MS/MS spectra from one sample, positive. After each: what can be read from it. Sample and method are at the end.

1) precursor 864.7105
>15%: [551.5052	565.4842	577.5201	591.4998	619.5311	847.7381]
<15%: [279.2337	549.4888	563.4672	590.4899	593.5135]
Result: Tentative composition C55H94NO6+. Observed at 563 s.
Annotated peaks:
  m/z 549.4888 C35H65O4+
  m/z 551.5052 C35H67O4+
  m/z 565.4842 C35H65O5+
  m/z 577.5201 C37H69O4+
  m/z 591.4998 C37H67O5+
  m/z 593.5135 C37H69O5+
  m/z 619.5311 C39H71O5+

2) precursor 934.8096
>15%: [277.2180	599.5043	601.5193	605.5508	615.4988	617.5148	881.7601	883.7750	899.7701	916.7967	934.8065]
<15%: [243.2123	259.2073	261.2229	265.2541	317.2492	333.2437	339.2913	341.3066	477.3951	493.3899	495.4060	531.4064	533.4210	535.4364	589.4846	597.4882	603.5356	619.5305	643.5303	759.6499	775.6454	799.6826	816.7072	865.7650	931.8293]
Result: The ion is C57H108NO8+. Class: Glycerolipids. (p = 0.95). Observed at 564 s.
Annotated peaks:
  m/z 259.2073 C18H27O+
  m/z 261.2229 C18H29O+
  m/z 277.2180 C18H29O2+
  m/z 339.2913 C21H39O3+
  m/z 341.3066 C21H41O3+
  m/z 533.4210 C33H57O5+
  m/z 589.4846 C37H65O5+
  m/z 601.5193 C39H69O4+
  m/z 603.5356 C39H71O4+
  m/z 605.5508 C39H73O4+
  m/z 617.5148 C39H69O5+
  m/z 775.6454 C48H87O7+
  m/z 816.7072 C51H94NO6+
  m/z 881.7601 C57H101O6+ (loss of 2 H2O + NH3)
  m/z 899.7701 C57H103O7+ (loss of H2O + NH3)
  m/z 916.7967 C57H106NO7+ (loss of H2O)
  m/z 934.8065 precursor

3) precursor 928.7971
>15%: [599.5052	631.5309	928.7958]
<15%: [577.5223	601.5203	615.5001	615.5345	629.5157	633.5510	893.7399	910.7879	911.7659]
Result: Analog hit: TG 53:5 | [M+NH4]+ | delta +44.0262 | +C2H4O. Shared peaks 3, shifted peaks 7. Likely C58H102O7, observed as [M+NH4]+. The link is tentative. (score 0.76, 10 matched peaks). Observed at 564 s.
Annotated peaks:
  m/z 601.5203 C39H69O4+
  m/z 615.5001 C39H67O5+
  m/z 629.5157 C40H69O5+
  m/z 631.5309 C40H71O5+
  m/z 911.7659 C58H103O7+ (loss of NH3)
  m/z 928.7958 precursor

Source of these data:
Study organism: Homo sapiens/Rattus norvegicus
Method: QTOF positive mode
Project: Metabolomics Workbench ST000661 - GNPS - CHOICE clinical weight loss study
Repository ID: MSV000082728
